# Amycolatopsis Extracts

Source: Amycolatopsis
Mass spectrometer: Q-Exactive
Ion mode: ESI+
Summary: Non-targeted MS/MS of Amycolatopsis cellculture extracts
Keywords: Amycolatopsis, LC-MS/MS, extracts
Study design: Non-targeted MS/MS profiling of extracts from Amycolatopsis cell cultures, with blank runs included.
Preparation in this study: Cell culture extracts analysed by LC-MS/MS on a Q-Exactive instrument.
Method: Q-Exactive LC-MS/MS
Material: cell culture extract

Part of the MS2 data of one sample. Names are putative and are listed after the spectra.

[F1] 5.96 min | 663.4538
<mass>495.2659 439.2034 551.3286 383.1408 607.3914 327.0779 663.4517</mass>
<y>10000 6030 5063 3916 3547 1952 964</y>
<label>"C30H40O4P+" "C26H32O4P+" "C34H48O4P+" "C22H24O4P+" "C38H56O4P+" "" "precursor"</label>
[F2] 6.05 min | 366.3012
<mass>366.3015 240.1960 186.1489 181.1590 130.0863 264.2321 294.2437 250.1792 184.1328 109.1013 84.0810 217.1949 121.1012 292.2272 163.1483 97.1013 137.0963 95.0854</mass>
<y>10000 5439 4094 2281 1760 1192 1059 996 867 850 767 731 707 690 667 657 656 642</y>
<label>"precursor" "C14H26NO2+" "C10H20NO2+" "C12H21O+" "C6H12NO2+" "C17H30NO+" "C18H32NO2+" "C15H24NO2+" "C10H18NO2+" "C8H13+" "C5H10N+" "C16H25+" "C9H13+" "C18H30NO2+" "C12H19+" "C7H13+" "C9H13O+" "C7H11+"</label>
[F3] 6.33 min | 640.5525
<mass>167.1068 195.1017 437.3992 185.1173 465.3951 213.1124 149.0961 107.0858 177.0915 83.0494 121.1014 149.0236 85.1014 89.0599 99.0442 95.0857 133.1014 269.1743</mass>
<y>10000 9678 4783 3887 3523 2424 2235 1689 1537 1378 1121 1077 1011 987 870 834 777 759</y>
<label>"C10H15O2+" "C11H15O3+" "C28H53O3+" "C10H17O3+" "C29H53O4+" "C11H17O4+" "C10H13O+" "C8H11+" "C11H13O2+" "C5H7O+" "C9H13+" "C8H5O3+" "C6H13+" "" "C5H7O2+" "C7H11+" "C10H13+" "C15H25O4+"</label>
[F4] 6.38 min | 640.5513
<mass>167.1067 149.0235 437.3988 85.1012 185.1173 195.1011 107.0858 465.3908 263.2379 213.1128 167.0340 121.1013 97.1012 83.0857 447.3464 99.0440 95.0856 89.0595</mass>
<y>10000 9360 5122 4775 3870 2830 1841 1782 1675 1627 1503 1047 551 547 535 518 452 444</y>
<label>"C10H15O2+" "C8H5O3+" "C28H53O3+" "C6H13+" "C10H17O3+" "C11H15O3+" "C8H11+" "" "C18H31O+" "C11H17O4+" "C8H7O4+" "C9H13+" "C7H13+" "C6H11+" "" "C5H7O2+" "C7H11+" ""</label>
[F5] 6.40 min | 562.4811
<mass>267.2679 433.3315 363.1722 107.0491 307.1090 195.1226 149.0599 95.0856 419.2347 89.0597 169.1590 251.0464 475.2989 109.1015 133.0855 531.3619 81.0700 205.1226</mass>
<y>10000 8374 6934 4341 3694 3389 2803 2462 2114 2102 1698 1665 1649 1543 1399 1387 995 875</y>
<label>"C18H35O+" "C27H45O4+" "" "C7H7O+" "" "" "C9H9O2+" "C7H11+" "" "" "C11H21O+" "" "" "C8H13+" "" "" "C6H9+" "C13H17O2+"</label>
[F6] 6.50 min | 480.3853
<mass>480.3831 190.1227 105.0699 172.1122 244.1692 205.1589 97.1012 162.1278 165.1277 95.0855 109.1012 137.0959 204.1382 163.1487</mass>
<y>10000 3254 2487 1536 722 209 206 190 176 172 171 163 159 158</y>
<label>"precursor" "C12H16NO+" "C8H9+" "C12H14N+" "C16H22NO+" "C14H21O+" "C7H13+" "C11H16N+" "C11H17O+" "C7H11+" "C8H13+" "C9H13O+" "C13H18NO+" "C12H19+"</label>
[F7] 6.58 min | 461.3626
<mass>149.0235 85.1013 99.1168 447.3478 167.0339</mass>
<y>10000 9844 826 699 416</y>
<label>"C8H5O3+" "C6H13+" "C7H15+" "C28H47O4+" "C8H7O4+"</label>
[F8] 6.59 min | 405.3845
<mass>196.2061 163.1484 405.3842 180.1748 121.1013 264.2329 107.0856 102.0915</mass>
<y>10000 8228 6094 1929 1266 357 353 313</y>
<label>"C13H26N+" "C12H19+" "precursor" "C12H22N+" "C9H13+" "" "" ""</label>
[F9] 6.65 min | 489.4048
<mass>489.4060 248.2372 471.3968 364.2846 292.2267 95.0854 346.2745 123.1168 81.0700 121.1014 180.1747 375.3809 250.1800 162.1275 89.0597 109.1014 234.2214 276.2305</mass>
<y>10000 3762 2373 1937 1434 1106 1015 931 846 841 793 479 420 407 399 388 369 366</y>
<label>"precursor" "C17H30N+" "C30H51N2O2+" "C22H38NO3+" "C18H30NO2+" "C7H11+" "C22H36NO2+" "C9H15+" "C6H9+" "C9H13+" "C12H22N+" "" "C15H24NO2+" "C11H16N+" "" "C8H13+" "C16H28N+" ""</label>
[F10] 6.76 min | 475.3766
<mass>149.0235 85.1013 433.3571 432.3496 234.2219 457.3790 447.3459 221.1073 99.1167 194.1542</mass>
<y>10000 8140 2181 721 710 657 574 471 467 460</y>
<label>"C8H5O3+" "C6H13+" "" "" "" "" "C28H47O4+" "" "C7H15+" ""</label>
[F11] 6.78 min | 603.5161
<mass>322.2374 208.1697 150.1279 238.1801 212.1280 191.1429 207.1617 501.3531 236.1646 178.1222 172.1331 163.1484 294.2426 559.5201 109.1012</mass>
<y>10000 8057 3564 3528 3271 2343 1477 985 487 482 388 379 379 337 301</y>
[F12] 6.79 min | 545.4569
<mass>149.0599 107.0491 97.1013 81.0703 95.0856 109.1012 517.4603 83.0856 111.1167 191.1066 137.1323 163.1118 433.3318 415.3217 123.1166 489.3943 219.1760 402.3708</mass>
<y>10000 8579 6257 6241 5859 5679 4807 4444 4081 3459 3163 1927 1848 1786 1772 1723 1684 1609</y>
<label>"C9H9O2+" "C7H7O+" "C7H13+" "C6H9+" "C7H11+" "C8H13+" "C34H61O3+" "C6H11+" "C8H15+" "C12H15O2+" "C10H17+" "C11H15O+" "C27H45O4+" "C27H43O3+" "C9H15+" "C31H53O4+" "" ""</label>
[F13] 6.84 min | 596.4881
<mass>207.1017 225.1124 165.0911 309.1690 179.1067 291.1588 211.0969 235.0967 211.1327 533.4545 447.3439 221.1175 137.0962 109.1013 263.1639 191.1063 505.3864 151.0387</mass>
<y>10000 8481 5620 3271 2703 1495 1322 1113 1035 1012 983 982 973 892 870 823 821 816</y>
<label>"C12H15O3+" "C12H17O4+" "C10H13O2+" "C17H25O5+" "C11H15O2+" "C17H23O4+" "C11H15O4+" "C13H15O4+" "C12H19O3+" "C34H61O4+" "" "C13H17O3+" "C9H13O+" "C8H13+" "C16H23O3+" "C12H15O2+" "" "C8H7O3+"</label>
[F14] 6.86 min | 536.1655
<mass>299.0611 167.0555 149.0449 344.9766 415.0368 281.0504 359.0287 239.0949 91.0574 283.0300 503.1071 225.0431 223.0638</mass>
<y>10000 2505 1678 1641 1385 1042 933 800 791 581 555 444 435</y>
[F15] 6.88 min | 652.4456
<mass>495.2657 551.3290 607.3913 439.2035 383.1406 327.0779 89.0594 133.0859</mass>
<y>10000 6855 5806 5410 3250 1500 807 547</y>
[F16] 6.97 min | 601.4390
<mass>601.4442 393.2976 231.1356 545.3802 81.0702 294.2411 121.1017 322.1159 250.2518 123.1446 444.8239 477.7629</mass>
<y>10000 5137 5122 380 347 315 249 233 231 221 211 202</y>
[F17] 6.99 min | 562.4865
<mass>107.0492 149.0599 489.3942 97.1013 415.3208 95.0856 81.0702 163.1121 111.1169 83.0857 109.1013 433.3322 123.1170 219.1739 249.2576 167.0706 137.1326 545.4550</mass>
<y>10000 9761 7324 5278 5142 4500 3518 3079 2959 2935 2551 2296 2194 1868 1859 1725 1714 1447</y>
<label>"C7H7O+" "C9H9O2+" "C31H53O4+" "C7H13+" "" "C7H11+" "C6H9+" "C11H15O+" "C8H15+" "C6H11+" "C8H13+" "C27H45O4+" "C9H15+" "C15H23O+" "C18H33+" "C9H11O3+" "C10H17+" "C35H61O4+"</label>
[F18] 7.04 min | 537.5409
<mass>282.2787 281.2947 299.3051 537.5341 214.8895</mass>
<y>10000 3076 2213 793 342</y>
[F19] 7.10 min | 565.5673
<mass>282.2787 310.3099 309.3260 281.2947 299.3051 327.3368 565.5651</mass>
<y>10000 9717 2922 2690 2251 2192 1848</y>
<label>"C18H36NO+" "C20H40NO+" "C20H41N2+" "C18H37N2+" "C18H39N2O+" "C20H43N2O+" "precursor"</label>
[F20] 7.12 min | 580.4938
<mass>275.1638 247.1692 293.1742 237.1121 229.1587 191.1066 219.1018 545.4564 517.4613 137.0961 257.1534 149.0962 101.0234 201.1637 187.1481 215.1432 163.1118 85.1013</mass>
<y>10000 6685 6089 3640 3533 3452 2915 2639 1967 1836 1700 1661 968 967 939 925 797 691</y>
<label>"C17H23O3+" "C16H23O2+" "C17H25O4+" "C13H17O4+" "C16H21O+" "C12H15O2+" "C13H15O3+" "C35H61O4+" "C34H61O3+" "C9H13O+" "C17H21O2+" "C10H13O+" "C4H5O3+" "C15H21+" "C14H19+" "C15H19O+" "C11H15O+" "C6H13+"</label>

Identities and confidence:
F1 (663.4538): Tris(2,4-di-tert-butylphenyl)phosphate, C42H63O4P, [M+H]+, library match (level 2). SMILES CC(C)(C)c1ccc(OP(=O)(Oc2ccc(C(C)(C)C)cc2C(C)(C)C)Oc2ccc(C(C)(C)C)cc2C(C)(C)C)c(C(C)(C)C)c1 Regioisomers cannot be ruled out by MS2.
F2 (366.3012): C22H40NO3+; most likely C22H39NO3 as [M+H]+. No structure assigned.
F3 (640.5525): C38H74NO6+; most likely C38H70O6 as [M+NH4]+. No structure assigned. Confidence 0.97.
F4 (640.5513): C38H74NO6+; most likely C38H70O6 as [M+NH4]+. No structure assigned.
F5 (562.4811): C35H64NO4+; most likely C35H60O4 as [M+NH4]+. No structure assigned. Confidence 0.93.
Chance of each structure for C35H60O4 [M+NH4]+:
3-(3,5-ditert-butyl-4-hydroxyphenyl)propanoyl octadecanoate, CCCCCCCCCCCCCCCCCC(=O)OC(=O)CCc1cc(C(C)(C)C)c(O)c(C(C)(C)C)c1, p=10%
not listed, p=90%
F6 (480.3853): Tentative composition C32H50NO2+. Confidence 0.81.
F7 (461.3626): Composition C29H49O4+; not identified further. Confidence 0.99.
F8 (405.3845): Tentative composition C26H49N2O+. Confidence 0.81.
F9 (489.4048): Best formula C30H52N2O3 as [M+H]+; not identified further.
F10 (475.3766): Composition C30H51O4+; not identified further.
F11 (603.5161): Not annotated.
F12 (545.4569): Composition C35H61O4+; not identified further.
F13 (596.4881): C35H66NO6+; most likely C35H62O6 as [M+NH4]+. No structure assigned.
F14 (536.1655): No annotation.
F15 (652.4456): Unassigned.
F16 (601.4390): No annotation.
F17 (562.4865): C35H64NO4+; most likely C35H60O4 as [M+NH4]+. No structure assigned. Confidence 0.99.
F18 (537.5409): Unknown.
F19 (565.5673): Composition C36H73N2O2+; not identified further. Likely class: Fatty Acyls.
F20 (580.4938): C35H66NO5+; most likely C35H62O5 as [M+NH4]+. No structure assigned. Confidence 0.95.
